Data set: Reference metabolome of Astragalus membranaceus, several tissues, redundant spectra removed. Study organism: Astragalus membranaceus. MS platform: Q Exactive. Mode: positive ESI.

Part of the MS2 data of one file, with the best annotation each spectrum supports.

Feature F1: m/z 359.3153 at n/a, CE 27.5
{"mz_array": [341.305,57.071,71.086,95.086,267.268,85.102,109.102,81.071,97.102,83.086,67.055,69.071,55.055,249.257], "intensity_array": [100.0,73.9,52.3,47.9,33.9,30.7,20.0,19.9,17.7,7.3,7.0,6.2,5.4,4.8], "ann": ["C21H41O3+","C4H9+","C5H11+","C7H11+","C18H35O+","C6H13+","C8H13+","C6H9+","C7H13+","C6H11+","C5H7+","C5H9+","C4H7+","C18H33+"]}
Interpretation: C21H42O4, seen as [M+H]+: MG 18:0. Compound class: monoacylglycerol.

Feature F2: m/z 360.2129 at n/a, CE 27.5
{"mz_array": [86.097,72.082,213.160,185.165,148.060,261.144,360.212,130.050,55.055], "intensity_array": [100.0,84.0,40.3,31.8,17.0,12.3,8.9,4.6,4.2], "ann": ["C5H12N+","C4H10N+","C11H21N2O2+","C10H21N2O+","C5H10NO4+","C11H21N2O5+","C16H30N3O6+ (precursor)","C5H8NO3+","C4H7+"]}
Interpretation: Ion C16H30N3O6+, likely [M+H]+ of C16H29N3O6; structure open. Likely class: Polypeptides. Confidence 0.98.
Ranked candidates for C16H29N3O6 [M+H]+: Ile-Val-Glu, CCC(C)C(N)C(=O)NC(C(=O)NC(CCC(=O)O)C(=O)O)C(C)C 0.48; Leu-Val-Glu, CC(C)CC(N)C(=O)NC(C(=O)NC(CCC(=O)O)C(=O)O)C(C)C 0.06; Val-Ile-Glu, CCC(C)C(NC(=O)C(N)C(C)C)C(=O)NC(CCC(=O)O)C(=O)O 0.04; none of these 0.42

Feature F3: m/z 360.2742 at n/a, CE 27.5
{"mz_array": [71.050,93.070,109.102,173.117,121.101,79.055,107.086,275.201,67.055,81.071,153.127,97.102,95.086,69.071], "intensity_array": [100.0,85.7,83.6,81.4,66.3,63.5,61.5,58.1,53.0,51.9,48.9,39.9,38.5,36.6], "ann": ["C4H7O+","C7H9+","C8H13+","C9H17O3+","C9H13+","C6H7+","C8H11+","C18H27O2+","C5H7+","C6H9+","C10H17O+","C7H13+","C7H11+","C5H9+"]}
Interpretation: Composition C19H38NO5+; not identified further. Confidence 1.00.

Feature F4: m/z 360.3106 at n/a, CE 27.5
{"mz_array": [324.290,81.071,95.086,307.263,67.055,69.071,109.102,57.071,135.117,121.101,71.086,93.070,186.149,83.086], "intensity_array": [100.0,94.5,90.8,70.9,65.4,44.0,37.8,33.9,32.5,29.0,28.9,25.7,25.2,22.1], "ann": ["C20H38NO2+","C6H9+","C7H11+","C20H35O2+","C5H7+","C5H9+","C8H13+","C4H9+","C10H15+","C9H13+","C5H11+","C7H9+","C10H20NO2+","C6H11+"]}
Interpretation: Composition C20H42NO4+; not identified further. Confidence 1.00.

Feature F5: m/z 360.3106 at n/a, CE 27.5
{"mz_array": [81.071,95.086,324.290,307.262,67.055,109.102,93.070,69.071,107.086,57.071,121.102,83.086,200.165,133.101], "intensity_array": [100.0,90.3,75.8,67.3,62.4,43.5,32.8,32.2,32.2,28.5,28.2,26.4,26.1,25.3], "ann": ["C6H9+","C7H11+","C20H38NO2+","","C5H7+","C8H13+","C7H9+","C5H9+","C8H11+","C4H9+","C9H13+","C6H11+","C11H22NO2+","C10H13+"]}
Interpretation: Composition C20H42NO4+; not identified further. Confidence 1.00.

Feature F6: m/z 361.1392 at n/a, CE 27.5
{"mz_array": [86.097,361.141,235.075,129.102,252.102,239.070,343.128,200.140,159.092,281.081,175.119,228.134,84.082,298.107], "intensity_array": [100.0,51.3,50.8,46.9,46.1,35.3,35.3,33.3,30.9,30.5,28.0,25.8,25.2,22.5], "ann": ["C5H12N+","C18H21N2O6+ (precursor)","C16H11O2+","C6H13N2O+","C16H14NO2+","C15H11O3+","C18H19N2O5+","","C10H11N2+","C17H13O4+","","","C5H10N+","C17H16NO4+"]}
Interpretation: Tentative composition C18H21N2O6+. Confidence 0.58.
Ranked candidates for C18H20N2O6 [M+H]+: dityrosine, NC(Cc1ccc(O)c(-c2cc(CC(N)C(=O)O)ccc2O)c1)C(=O)O 0.43; none of these 0.57

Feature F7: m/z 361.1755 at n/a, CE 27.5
{"mz_array": [159.092,188.071,315.170,297.160,343.165,83.086,146.060,325.154,361.176,205.097,132.081,170.060,130.065,111.081], "intensity_array": [100.0,73.1,38.7,23.3,20.0,19.2,19.0,14.1,12.3,11.8,9.3,9.2,8.0,7.3], "ann": ["C10H11N2+","C11H10NO2+","C18H23N2O3+","C18H21N2O2+","C19H23N2O4+","","C9H8NO+","","C19H25N2O5+ (precursor)","C11H13N2O2+","C9H10N+","C11H8NO+","C9H8N+",""]}
Interpretation: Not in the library, but it fragments like FA 8:1 amide of tryptophan offset by +31.9898 = +O2. That gives C19H24N2O5 ([M+H]+). Most simply two more oxygens, position undetermined. The link is tentative.

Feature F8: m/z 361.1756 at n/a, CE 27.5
{"mz_array": [159.092,188.071,315.170,297.160,343.165,146.060,83.086,325.155,205.097,170.060,361.174,130.065,132.081,111.081], "intensity_array": [100.0,83.5,41.2,21.8,21.7,21.6,18.8,17.4,15.5,12.9,11.5,10.2,8.8,7.8], "ann": ["C10H11N2+","C11H10NO2+","C18H23N2O3+","C18H21N2O2+","C19H23N2O4+","C9H8NO+","","","C11H13N2O2+","C11H8NO+","C19H25N2O5+ (precursor)","C9H8N+","C9H10N+",""]}
Interpretation: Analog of FA 8:1 amide of tryptophan; mass difference +31.9898, +O2. Likely C19H24N2O5, observed as [M+H]+. Probably two more oxygens; the site is not known. The scaffold is a hypothesis.

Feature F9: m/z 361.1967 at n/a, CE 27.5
{"mz_array": [361.197,240.159,222.149,194.154,184.133,72.045,226.144,56.050,118.050,208.134,166.123,202.143], "intensity_array": [100.0,88.8,54.9,23.2,16.9,15.5,8.9,7.4,7.1,6.4,4.8,4.8], "ann": ["C16H29N2O7+ (precursor)","C13H22NO3+","C13H20NO2+","C12H20NO+","C10H18NO2+","C3H6NO+","C12H20NO3+","C3H6N+","C4H8NO3+","C12H18NO2+","C10H16NO+","C10H20NO3+"]}
Interpretation: Tentative composition C16H29N2O7+. Confidence 0.61.

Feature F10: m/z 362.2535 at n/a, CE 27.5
{"mz_array": [93.070,69.071,79.055,97.102,125.096,223.133,291.197,67.055,83.050,309.206,189.112,109.102,83.086,95.086], "intensity_array": [100.0,86.2,84.0,75.7,75.2,73.6,69.7,68.7,59.9,59.4,53.1,46.1,45.3,39.4], "ann": ["C7H9+","C5H9+","C6H7+","C7H13+","C8H13O+","","C18H27O3+","C5H7+","C5H7O+","C18H29O4+","C9H17O4+","C8H13+","C6H11+","C7H11+"]}
Interpretation: Ion C18H36NO6+, likely [M+NH4]+ of C18H32O6; structure open. Confidence 0.97.
Ranked candidates for C18H32O6 [M+NH4]+: delta14-9-PhytoF, CCC(O)C=CC(O)C1CC(O)C(CCCCCCCC(=O)O)O1 0.05; delta10-13-PhytoF, CCC1OC(C(O)C=CC(O)CCCCCCCC(=O)O)CC1O 0.04; delta14-10-PhytoF, CCC(O)C=CC1OC(C(O)CCCCCCCC(=O)O)CC1O 0.04; FA 18:2+4O, CCC(O)C1CC(O)C(C=CC(O)CCCCCCCC(=O)O)O1 0.03; none of these 0.84

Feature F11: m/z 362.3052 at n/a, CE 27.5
{"mz_array": [72.082,362.304,98.061,264.233,70.066,71.086], "intensity_array": [100.0,68.1,11.4,8.4,4.7,3.7], "ann": ["C4H10N+","C23H40NO2+ (precursor)","C5H8NO+","C17H30NO+","C4H8N+",""]}
Interpretation: Composition C23H40NO2+; not identified further. Confidence 0.99.

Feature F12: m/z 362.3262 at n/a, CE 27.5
{"mz_array": [362.326,270.279,88.076,314.306,86.061,132.102,58.066,104.071,56.051,74.061,162.113,166.108,57.071,71.086], "intensity_array": [100.0,50.4,20.3,18.6,7.8,7.0,6.7,4.9,3.9,3.7,3.6,3.4,3.2,2.8], "ann": ["C20H44NO4+ (precursor)","C17H36NO+","C4H10NO+","C19H40NO2+","C4H8NO+","C6H14NO2+","C3H8N+","C4H10NO2+","C3H6N+","C3H8NO+","C7H16NO3+","C6H16NO4+","C4H9+","C5H11+"]}
Interpretation: Composition C20H44NO4+; not identified further. Confidence 0.97.

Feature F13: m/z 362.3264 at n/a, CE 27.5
{"mz_array": [362.326,270.279,88.076,314.305,321.260,132.102,58.066,86.061,104.071,74.061,166.107,162.113,57.071,56.050], "intensity_array": [100.0,51.5,20.6,16.6,8.0,7.7,7.5,7.3,5.6,5.5,5.2,4.3,3.9,3.4], "ann": ["C20H44NO4+ (precursor)","C17H36NO+","C4H10NO+","C19H40NO2+","","C6H14NO2+","C3H8N+","C4H8NO+","C4H10NO2+","C3H8NO+","C6H16NO4+","C7H16NO3+","C4H9+","C3H6N+"]}
Interpretation: Composition C20H44NO4+; not identified further. Likely class: Organonitrogen compounds. Confidence 0.97.

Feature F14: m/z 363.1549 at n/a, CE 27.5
{"mz_array": [204.066,127.039,140.071,103.039,85.029,56.050,345.144,122.060,74.061,206.081,109.029,172.039,99.045,81.034], "intensity_array": [100.0,68.5,57.1,42.1,40.7,36.4,34.7,33.5,26.2,24.4,23.0,21.5,20.5,16.9], "ann": ["C11H10NO3+","C6H7O3+","C7H10NO2+","C4H7O3+","C4H5O2+","C3H6N+","","C7H8NO+","C3H8NO+","C11H12NO3+","C6H5O2+","C10H6NO2+","C5H7O2+","C5H5O+"]}
Interpretation: Tentative composition C18H23N2O6+. Confidence 0.58.

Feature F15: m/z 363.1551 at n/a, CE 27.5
{"mz_array": [204.066,140.071,122.060,345.145,172.039,206.081,289.118,331.128,190.050,127.039,146.060,103.040,162.055,244.097], "intensity_array": [100.0,64.4,39.9,35.8,31.1,26.8,19.9,19.4,16.6,13.6,9.2,8.8,8.4,8.1], "ann": ["C11H10NO3+","C7H10NO2+","C7H8NO+","C18H21N2O5+","C10H6NO2+","C11H12NO3+","C15H17N2O4+","C17H19N2O5+","C10H8NO3+","C6H7O3+","C9H8NO+","C4H7O3+","C9H8NO2+","C14H14NO3+"]}
Interpretation: Composition C18H23N2O6+; not identified further. Confidence 0.98.

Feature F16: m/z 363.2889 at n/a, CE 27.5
{"mz_array": [363.289,123.081,179.143,95.086,81.071,69.071,307.226,100.051,109.065,93.071,109.102,137.096,119.086,121.102], "intensity_array": [100.0,65.0,21.9,12.0,9.3,8.8,8.7,8.0,7.5,6.2,6.2,6.1,5.7,5.7], "ann": ["C23H39O3+ (precursor)","C8H11O+","C12H19O+","C7H11+","C6H9+","C5H9+","","","","C7H9+","C8H13+","C9H13O+","C9H11+","C9H13+"]}
Interpretation: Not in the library, but it fragments like FA 20:3 offset by +56.0262 = +C3H4O. Formula C23H38O3, [M+H]+. The link is tentative.

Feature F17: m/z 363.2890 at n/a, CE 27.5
{"mz_array": [363.290,123.081,179.143,81.071,69.071,307.228,95.086,109.101,121.101,93.070,137.096,119.086,109.065,67.055], "intensity_array": [100.0,44.2,22.3,11.2,10.0,8.4,5.4,5.4,5.1,3.7,3.2,3.0,2.8,2.7], "ann": ["C23H39O3+ (precursor)","C8H11O+","C12H19O+","C6H9+","C5H9+","","C7H11+","C8H13+","C9H13+","C7H9+","C9H13O+","C9H11+","","C5H7+"]}
Interpretation: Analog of FA 20:3; mass difference +56.0262, +C3H4O. Formula C23H38O3, [M+H]+. Treat the relationship as a lead only.

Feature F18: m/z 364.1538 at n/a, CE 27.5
{"mz_array": [364.154,334.107,349.130,330.112,331.120,320.091,316.096,348.123,303.124,332.128,320.128,302.118,288.102], "intensity_array": [100.0,40.1,22.1,19.4,18.6,11.2,6.8,5.4,4.5,4.4,4.3,3.9,2.2], "ann": ["C22H22NO4+ (precursor)","C20H16NO4+","C21H19NO4+•","C21H16NO3+","C21H17NO3+•","C19H14NO4+","","C21H18NO4+","","C21H18NO3+","C20H18NO3+","C20H16NO2+","C19H14NO2+"]}
Interpretation: Composition C22H22NO4+; not identified further. Confidence 1.00.

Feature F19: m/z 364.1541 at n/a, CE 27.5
{"mz_array": [364.154,334.107,349.131,331.121,330.113,320.092,316.097,348.122,320.128,332.129,303.125,302.118,288.102], "intensity_array": [100.0,36.7,18.5,17.6,15.2,9.8,5.2,4.9,4.6,4.4,3.7,3.0,1.2], "ann": ["C22H22NO4+ (precursor)","C20H16NO4+","C21H19NO4+•","C21H17NO3+•","C21H16NO3+","C19H14NO4+","C20H14NO3+","C21H18NO4+","C20H18NO3+","C21H18NO3+","C20H17NO2+•","C20H16NO2+",""]}
Interpretation: Composition C22H22NO4+; not identified further. Confidence 1.00.

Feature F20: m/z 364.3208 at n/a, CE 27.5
{"mz_array": [364.321,74.097,57.071,71.086,291.232,165.127,266.247,99.081,109.102,93.070,95.086,69.071,81.071,67.055], "intensity_array": [100.0,75.3,21.3,12.0,8.9,7.3,6.5,6.4,5.4,4.5,4.3,4.2,3.8,3.4], "ann": ["C23H42NO2+ (precursor)","C4H12N+","C4H9+","C5H11+","C19H31O2+","C11H17O+","","C6H11O+","C8H13+","C7H9+","C7H11+","C5H9+","C6H9+","C5H7+"]}
Interpretation: Ion C23H42NO2+, likely [M+H]+ of C23H41NO2; structure open. Likely class: Fatty Acyls. Confidence 0.90.

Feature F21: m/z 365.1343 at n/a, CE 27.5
{"mz_array": [196.060,182.045,333.108,122.024,166.050,168.065,170.081,108.045,165.042,183.052,152.070,365.134,140.071,315.097], "intensity_array": [100.0,99.6,59.4,53.1,42.9,36.9,24.1,18.8,13.4,12.1,11.7,10.0,7.1,5.5], "ann": ["C9H10NO4+","C8H8NO4+","C16H17N2O6+","C6H4NO2+","C8H8NO3+","C8H10NO3+","C8H12NO3+","C6H6NO+","C8H7NO3+•","C8H9NO4+•","C8H10NO2+","C17H21N2O7+ (precursor)","C7H10NO2+","C16H15N2O5+"]}
Interpretation: Level 4: C17H20N2O7 | [M+H]+.

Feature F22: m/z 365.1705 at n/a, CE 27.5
{"mz_array": [194.081,212.092,166.086,152.071,255.112,241.097,301.118,227.118,365.170,283.107], "intensity_array": [100.0,67.9,35.1,32.1,30.2,7.6,7.3,4.3,4.1,3.7], "ann": ["C10H12NO3+","C10H14NO4+","C9H12NO2+","C8H10NO2+","C15H15N2O2+","","C16H17N2O4+","C14H15N2O+","C18H25N2O6+ (precursor)",""]}
Interpretation: Ion C18H25N2O6+; neutral C18H24N2O6, RDBE 8; structure open.

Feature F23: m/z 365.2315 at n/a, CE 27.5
{"mz_array": [365.231,113.060,95.050,291.196,109.065,135.081,57.034,273.185,85.065,67.055,81.071,93.071,347.225,79.055], "intensity_array": [100.0,44.1,32.4,31.0,24.4,21.0,19.6,19.4,19.3,18.3,12.9,12.3,12.0,11.2], "ann": ["C21H33O5+ (precursor)","C6H9O2+","C6H7O+","C18H27O3+","C7H9O+","C9H11O+","C3H5O+","C18H25O2+","C5H9O+","C5H7+","C6H9+","C7H9+","","C6H7+"]}
Interpretation: Composition C21H33O5+; not identified further. Confidence 0.99.

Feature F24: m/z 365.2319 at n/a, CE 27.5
{"mz_array": [365.231,291.195,69.071,81.071,223.133,67.055,79.055,55.055,97.029,95.086,93.070,97.102,91.055,107.086], "intensity_array": [100.0,38.8,19.8,15.3,14.2,12.2,11.2,9.6,9.6,9.5,9.2,9.1,8.9,8.8], "ann": ["C21H33O5+ (precursor)","C18H27O3+","C5H9+","C6H9+","C13H19O3+","C5H7+","C6H7+","C4H7+","C5H5O2+","C7H11+","C7H9+","C7H13+","C7H7+","C8H11+"]}
Interpretation: Composition C21H33O5+; not identified further. Confidence 0.99.

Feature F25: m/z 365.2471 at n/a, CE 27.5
{"mz_array": [365.246,119.086,121.101,93.070,107.086,145.101,131.086,173.133,157.102,183.117,347.237,143.085,95.050,105.070], "intensity_array": [100.0,27.0,21.6,21.2,20.9,20.3,20.1,19.4,18.9,17.9,16.7,16.1,15.9,15.9], "ann": ["C25H33O2+ (precursor)","C9H11+","C9H13+","C7H9+","C8H11+","C11H13+","C10H11+","C13H17+","C12H13+","C14H15+","C25H31O+","C11H11+","C6H7O+","C8H9+"]}
Interpretation: Composition C25H33O2+; not identified further. Confidence 1.00.

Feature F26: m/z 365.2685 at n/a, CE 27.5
{"mz_array": [365.269,347.258,305.246,57.071,107.086,95.086,81.071,69.071,85.065,111.045,135.081,93.071,109.102,137.060], "intensity_array": [100.0,48.3,8.1,5.2,5.2,4.3,3.9,3.8,2.1,2.1,2.1,2.0,2.0,1.8], "ann": ["C22H37O4+ (precursor)","C22H35O3+","","C4H9+","C8H11+","C7H11+","C6H9+","C5H9+","C5H9O+","C6H7O2+","C9H11O+","C7H9+","C8H13+",""]}
Interpretation: Composition C22H37O4+; not identified further. Confidence 1.00.

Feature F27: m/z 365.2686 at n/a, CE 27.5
{"mz_array": [365.269,347.258,57.071,85.065,263.200,165.091,81.070,95.086,109.065,123.081,152.083,194.130,107.086,121.101], "intensity_array": [100.0,15.6,3.7,2.0,1.8,1.3,1.2,1.2,1.1,1.1,0.9,0.9,0.5,0.5], "ann": ["C22H37O4+ (precursor)","C22H35O3+","C4H9+","C5H9O+","C17H27O2+","C10H13O2+","C6H9+","C7H11+","C7H9O+","C8H11O+","","","",""]}
Interpretation: Composition C22H37O4+; not identified further. Confidence 1.00.

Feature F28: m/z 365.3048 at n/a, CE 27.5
{"mz_array": [347.294,95.086,81.071,67.055,109.102,71.086,99.081,365.305,251.201,93.071,121.101,69.071,107.086,123.117], "intensity_array": [100.0,80.1,61.0,53.9,52.1,48.7,37.6,31.9,29.1,26.7,25.4,24.0,21.2,21.1], "ann": ["C23H39O2+","C7H11+","C6H9+","C5H7+","C8H13+","C5H11+","C6H11O+","C23H41O3+ (precursor)","C16H27O2+","C7H9+","C9H13+","C5H9+","C8H11+","C9H15+"]}
Interpretation: Composition C23H41O3+; not identified further. Confidence 1.00.

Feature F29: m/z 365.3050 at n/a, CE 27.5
{"mz_array": [347.294,95.086,71.086,81.071,109.101,67.055,365.304,251.201,99.081,107.086,93.071,121.101,135.117,215.180], "intensity_array": [100.0,73.5,57.9,56.5,55.8,49.4,44.6,40.1,33.3,30.7,25.0,22.1,20.7,19.0], "ann": ["C23H39O2+","C7H11+","C5H11+","C6H9+","C8H13+","C5H7+","C23H41O3+ (precursor)","C16H27O2+","C6H11O+","C8H11+","C7H9+","C9H13+","C10H15+",""]}
Interpretation: Composition C23H41O3+; not identified further. Confidence 1.00.

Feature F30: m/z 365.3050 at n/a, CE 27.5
{"mz_array": [347.294,95.086,81.071,71.086,109.102,67.055,365.306,251.200,99.081,121.102,107.086,93.071,135.117,133.101], "intensity_array": [100.0,78.1,70.1,67.6,67.5,54.7,48.4,44.4,43.2,28.5,28.2,28.1,24.3,21.8], "ann": ["C23H39O2+","C7H11+","C6H9+","C5H11+","C8H13+","C5H7+","C23H41O3+ (precursor)","","C6H11O+","C9H13+","C8H11+","C7H9+","C10H15+","C10H13+"]}
Interpretation: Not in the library, but it fragments like FA 18:2;O offset by +68.0626 = +C5H8. Formula C23H40O3, [M+H]+. The formula is firmer than the structure.

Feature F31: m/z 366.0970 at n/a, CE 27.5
{"mz_array": [366.097,333.063,318.040,348.087,305.068,306.076,335.077,290.045,307.084,290.081,291.089,292.061,322.108,319.084], "intensity_array": [100.0,49.9,35.9,26.6,20.9,16.2,8.8,8.7,8.4,7.7,5.7,4.8,4.6,4.5], "ann": ["C20H16NO6+ (precursor)","C19H11NO5+•","","C20H14NO5+","C18H11NO4+•","C18H12NO4+","","","C18H13NO4+•","C18H12NO3+","C18H13NO3+•","C17H10NO4+","C19H16NO4+",""]}
Interpretation: Ion C20H16NO6+, likely [M+H]+ of C20H15NO6; structure open. Confidence 0.85.

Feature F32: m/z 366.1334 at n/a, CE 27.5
{"mz_array": [366.134,336.087,305.105,351.110,334.106,322.108,350.103,320.093,333.099,290.080,304.097,136.062,294.112,348.087], "intensity_array": [100.0,41.3,27.0,24.1,9.5,8.3,5.8,5.1,4.2,3.3,2.6,2.0,1.7,1.7], "ann": ["C21H20NO5+ (precursor)","C19H14NO5+","C19H15NO3+•","C20H17NO5+•","","C19H16NO4+","C20H16NO5+","C19H14NO4+","C20H15NO4+•","","C19H14NO3+","C4H10NO4+","",""]}
Interpretation: Composition C21H20NO5+; not identified further. Confidence 1.00.

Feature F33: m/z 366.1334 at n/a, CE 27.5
{"mz_array": [366.133,350.102,351.110,322.107,320.128,136.062,304.096,332.092,336.124,338.139,321.101,336.086,348.123,334.105], "intensity_array": [100.0,23.0,6.8,6.0,2.3,2.1,2.0,1.6,1.3,1.3,0.9,0.9,0.9,0.8], "ann": ["C21H20NO5+ (precursor)","C20H16NO5+","C20H17NO5+•","C19H16NO4+","C20H18NO3+","","C19H14NO3+","C20H14NO4+","C20H18NO4+","C20H20NO4+","","","",""]}
Interpretation: Composition C21H20NO5+; not identified further. Confidence 1.00.
